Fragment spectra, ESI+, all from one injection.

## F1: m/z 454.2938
109.1017 <2>;
155.0104 <5> [C3H8O5P+];
184.0728 <5>;
239.2410 <3>;
282.2809 <13>;
283.2813 <3>;
313.2748 <100> [C19H37O3+];
314.2776 <20>;
315.2802 <4>
ID: lysophosphatidylethanolamine; LPE 16:0; C21H44NO7P; [M+H]+. tR 6.4 min.

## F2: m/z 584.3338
86.0956 <4>;
104.1066 <26> [C5H14NO+];
124.9996 <4>;
146.9818 <2>;
184.0739 <100> [C5H15NO4P+];
185.0775 <5>;
258.1109 <2>;
399.2516 <6>;
523.2435 <20>;
524.2464 <5>;
548.3145 <3>;
566.3239 <22> [C30H49NO7P+ (loss of H2O)];
567.3290 <9>;
582.3149 <2>
ID: Likely formula C30H50NO8P ([M+H]+, ion C30H51NO8P+). Class: Glycerophospholipids. tR 5.6 min.

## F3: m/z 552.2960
160.0041 <9> [C3H7NNaO3S+];
178.0149 <100> [C3H9NNaO4S+];
179.0183 <3>;
180.0119 <7>;
184.0717 <4>;
196.0266 <2> [C5H10NO5S+];
473.3229 <5>;
498.2638 <15>;
499.2688 <5>;
516.2756 <58>;
517.2823 <20>;
518.2750 <5>;
534.2870 <21> [C27H45NNaO6S+ (loss of H2O)];
535.2885 <8>;
552.2955 <5>
ID: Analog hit: a known compound | CC(CCC(=O)NC(CCS(=O)(=O)O)C(=O)O)C1CCC2C3C(O)CC4CC(O)CCC4(C)C3CCC12C | [M+Na]+ | delta -27.9949 | -CO. 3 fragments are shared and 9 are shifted. Ion C27H47NNaO7S+, neutral C27H47NO7S. The scaffold is a hypothesis. tR 5.3 min.

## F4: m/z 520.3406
86.0956 <6> [C5H12N+];
104.1068 <19> [C5H14NO+];
125.0000 <6> [C2H6O4P+];
184.0741 <100> [C5H15NO4P+];
185.0774 <6>;
337.2739 <2>;
502.3290 <5> [C26H49NO6P+ (loss of H2O)];
520.3394 <12> [C26H51NO7P+ precursor]
ID: [M+H]+ of LPC 18:2, C26H50NO7P (rule-based lipid annotation). tR 6.3 min.

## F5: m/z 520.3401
86.0963 <6> [C5H12N+];
104.1064 <6> [C5H14NO+];
120.9650 <5>;
124.9993 <4>;
164.0105 <3>;
176.9920 <4>;
184.0741 <100> [C5H15NO4P+];
185.0795 <4>;
195.0036 <9>;
258.1102 <3>;
337.2744 <5> [C21H37O3+];
338.2812 <2>;
361.2760 <5>;
383.2545 <4>;
401.2641 <7> [C18H42O7P+];
458.2354 <2>;
463.2249 <9>;
481.2323 <56>;
482.2328 <5>;
518.3199 <3>;
520.3340 <6> [C26H51NO7P+ precursor]
ID: Fragments are those of a lysophosphatidylcholine. Mass fits LPC 18:2, C26H50NO7P, as [M+H]+. The chain is known only by its carbons and double bonds. tR 6.3 min.

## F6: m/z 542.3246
86.0966 <4>;
104.1068 <21> [C5H14NO+];
124.9996 <6> [C2H6O4P+];
184.0740 <100> [C5H15NO4P+];
185.0771 <6>;
258.1113 <2>;
441.3351 <5>;
442.3382 <2>;
459.3452 <6>;
460.3460 <3>;
481.2328 <3>;
524.3138 <3>;
542.3237 <11> [C28H49NO7P+ precursor]
ID: [M+H]+ of LPC 20:5, C28H48NO7P (rule-based lipid annotation). The chain is known only by its carbons and double bonds. tR 6.1 min.

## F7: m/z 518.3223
86.0958 <4> [C5H12N+];
104.1070 <27> [C5H14NO+];
146.9821 <25> [C2H5NaO4P+];
184.0735 <18>;
313.2751 <23> [C19H37O3+];
314.2795 <4>;
415.2226 <2> [C19H37NaO6P+];
459.2482 <100> [C21H41NaO7P+ (loss of C3H9N)];
460.2517 <22>;
461.2549 <4>;
518.3201 <13> [C24H50NNaO7P+ precursor]
ID: C24H50NO7P, [M+Na]+: LPC 16:0 or an isomer (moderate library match). Branching and the place of the chain on the backbone are not determined. Class: lysophosphatidylcholine. tR 6.5 min.

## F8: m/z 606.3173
86.0968 <10> [C5H12N+];
98.9870 <4>;
104.1065 <38> [C5H14NO+];
105.1102 <5>;
146.9822 <12> [C2H5NaO4P+];
184.0740 <100>;
185.0767 <7>;
207.9973 <5> [C3H8NNaO6P+];
421.2328 <5>;
421.2892 <3>;
423.2521 <27>;
424.2574 <7>;
425.2626 <5>;
485.2097 <3>;
545.2250 <3>;
545.2820 <3>;
547.2436 <98> [C27H41NaO8P+ (loss of C3H9N)];
548.2488 <31>;
549.2481 <8>;
586.3524 <9>;
604.3618 <13>;
606.3155 <14> [C30H50NNaO8P+ precursor]
ID: Composition C30H50NNaO8P+; not identified further. Class: Glycerophospholipids. Another ion of the same compound would help confirm this. tR 5.6 min.

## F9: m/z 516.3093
86.0963 <3>;
104.1066 <17> [C5H14NO+];
124.9996 <5> [C2H6O4P+];
138.0223 <13>;
149.1326 <2>;
156.0330 <64>;
158.0294 <2>;
161.1323 <3>;
177.1288 <3>;
184.0739 <100> [C5H15NO4P+];
185.0780 <4>;
238.0748 <2>;
241.1962 <2>;
258.1111 <2>;
323.2728 <5> [C24H35+];
332.1537 <2>;
333.2429 <2>;
341.2858 <8>;
342.2862 <2>;
496.3094 <16>;
497.3079 <4>;
498.3103 <4>;
516.3083 <9> [C26H47NO7P+ precursor]
ID: LPC 18:4, C26H46NO7P, [M+H]+; lysophosphatidylcholine by its class-specific fragments. The chain is known only by its carbons and double bonds. tR 5.9 min.

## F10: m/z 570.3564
79.0546 <3>;
86.0957 <4> [C5H12N+];
88.0395 <7> [C3H6NO2+];
91.0540 <4>;
93.0687 <4>;
98.9841 <7> [H4O4P+];
104.1069 <22> [C5H14NO+];
105.0691 <3>;
106.0499 <4>;
117.0700 <3>;
119.0855 <5> [C9H11+];
121.1012 <3>;
125.0003 <7> [C2H6O4P+];
129.0691 <3>;
131.0855 <5> [C10H11+];
133.1010 <4>;
145.1008 <5> [C11H13+];
147.1171 <4>;
155.0106 <4> [C3H8O5P+];
157.1012 <4>;
159.1181 <4>;
171.1178 <4>;
173.0216 <9> [C3H10O6P+];
173.1331 <3>;
184.0737 <100> [C5H15NO4P+];
185.0777 <7>;
185.1328 <3>;
311.2386 <3>;
385.2756 <25>;
386.2791 <7>;
387.2901 <5> [C25H39O3+];
481.2352 <5>;
509.2638 <4>;
552.3445 <3>;
568.3394 <5>;
570.3555 <12> [C30H53NO7P+ precursor]
ID: Lipid: LPC 22:5 (C30H52NO7P, [M+H]+). The chain is known only by its carbons and double bonds. tR 6.5 min.

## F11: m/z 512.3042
85.0641 <7>;
135.1164 <7> [C10H15+];
138.0227 <14> [C3H8NO3S+];
147.1176 <11> [C11H15+];
156.0329 <100> [C3H10NO4S+];
158.0268 <6> [C6H8NO2S+];
159.1178 <10>;
161.1317 <9> [C12H17+];
163.1477 <5> [C12H19+];
175.1470 <8>;
177.1266 <10> [C12H17O+];
184.0721 <22>;
191.1409 <6>;
199.1494 <5>;
201.1651 <22>;
215.1799 <13> [C16H23+];
238.0738 <9> [C8H16NO5S+];
257.1898 <6> [C18H25O+];
318.1426 <5>;
321.2563 <7> [C24H33+];
339.2699 <24> [C21H39OS+];
340.2706 <9>;
451.2614 <6>;
494.2958 <32> [C27H44NO5S+ (loss of H2O)];
495.2970 <10>
ID: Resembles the [M+H-H2O]+ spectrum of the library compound (CC(CCC(=O)NC(CCS(=O)(=O)O)C(=O)O)C1CCC2C3C(O)CC4CC(O)CCC4(C)C3CCC12C, m/z 540.2990); the precursor differs by -CO. (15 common, 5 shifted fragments) That gives C27H46NO6S+. The link is tentative. tR 5.3 min.

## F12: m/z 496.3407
86.0959 <5> [C5H12N+];
104.1069 <23> [C5H14NO+];
125.0001 <7> [C2H6O4P+];
184.0741 <100> [C5H15NO4P+];
185.0774 <6>;
313.2752 <5> [C19H37O3+];
478.3303 <4>;
496.3404 <11> [C24H51NO7P+ precursor]
ID: Level 3: LPC 16:0 | C24H50NO7P | [M+H]+. Branching and the place of the chain on the backbone are not determined. tR 6.6 min.

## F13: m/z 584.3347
86.0956 <5> [C5H12N+];
104.1069 <29> [C5H14NO+];
125.0000 <4> [C2H6O4P+];
184.0739 <100> [C5H15NO4P+];
185.0776 <6>;
258.1113 <2>;
399.2520 <3>;
523.2431 <11>;
524.2474 <2>;
548.3154 <3>;
566.3239 <18> [C30H49NO7P+ (loss of H2O)];
567.3262 <6>;
568.3346 <2>
ID: Likely formula C30H50NO8P ([M+H]+, ion C30H51NO8P+). Class: Glycerophospholipids. tR 5.6 min.

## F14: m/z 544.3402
86.0960 <6> [C5H12N+];
104.1068 <23> [C5H14NO+];
124.9997 <6> [C2H6O4P+];
184.0740 <100> [C5H15NO4P+];
185.0771 <6>;
526.3292 <3>;
544.3397 <12> [C28H51NO7P+ precursor]
ID: Level 3: LPC 20:4 | C28H50NO7P | [M+H]+. Double-bond position and branching are not determined. tR 6.4 min.

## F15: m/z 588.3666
86.0961 <2>;
104.1072 <19> [C5H14NO+];
124.9999 <3>;
184.0740 <100> [C5H15NO4P+];
185.0779 <6>;
258.1115 <3>;
552.3444 <3>;
570.3560 <19> [C30H53NO7P+ (loss of H2O)];
571.3570 <6>
ID: [M+H]+ of PC 22:3, C30H54NO8P. tR 5.9 min.

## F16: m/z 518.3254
86.0959 <3>;
104.1056 <5>;
121.1008 <2>;
124.9990 <4> [C2H6O4P+];
135.1171 <3>;
159.1188 <3>;
161.1360 <4>;
163.1467 <4>;
175.1489 <4>;
184.0741 <100> [C5H15NO4P+];
185.0784 <8>;
186.0818 <2>;
189.1641 <5> [C14H21+];
201.1658 <3>;
203.1786 <5> [C15H23+];
215.1818 <7>;
229.1938 <4>;
243.2127 <3>;
257.2258 <4> [C19H29+];
258.1139 <2>;
291.2303 <3>;
381.1981 <2>;
383.2188 <3>;
383.3313 <2>;
401.3421 <51>;
402.3457 <12>;
479.2171 <2>;
518.3242 <2> [C26H49NO7P+ precursor]
ID: [M+H]+ of LPC 18:3, C26H48NO7P (rule-based lipid annotation). tR 6.0 min.

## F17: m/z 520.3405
86.0962 <3>;
104.1070 <22> [C5H14NO+];
124.9997 <8> [C2H6O4P+];
184.0738 <100> [C5H15NO4P+];
185.0771 <6>;
258.1101 <2>;
337.2776 <3>;
481.2311 <5>;
502.3294 <4> [C26H49NO6P+ (loss of H2O)];
520.3400 <13> [C26H51NO7P+ precursor]
ID: [M+H]+ of LPC 18:2, C26H50NO7P (rule-based lipid annotation). tR 6.4 min.

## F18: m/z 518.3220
86.0959 <6> [C5H12N+];
95.0849 <4>;
104.1068 <24> [C5H14NO+];
120.9679 <3>;
123.1152 <3>;
124.9998 <8>;
146.9818 <35> [C2H5NaO4P+];
184.0741 <100>;
185.0754 <6>;
207.9984 <6> [C3H8NNaO6P+];
257.2456 <3>;
313.2749 <36> [C19H37O3+];
314.2766 <10>;
337.2742 <5> [C21H37O3+];
459.2471 <26> [C21H41NaO7P+ (loss of C3H9N)];
460.2499 <3>;
502.3332 <4>;
518.3247 <9> [C24H50NNaO7P+ precursor]
ID: Composition C24H50NNaO7P+; not identified further. Class: Glycerophospholipids. tR 6.5 min.

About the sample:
Organism: Kyphosus vaigiensis
Mass spectrometer: maXis
Preparation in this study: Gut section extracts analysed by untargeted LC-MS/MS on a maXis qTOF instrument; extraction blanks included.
Treatment: Sargassum diet
Setting: farmed
Material: pyloric caeca
Study: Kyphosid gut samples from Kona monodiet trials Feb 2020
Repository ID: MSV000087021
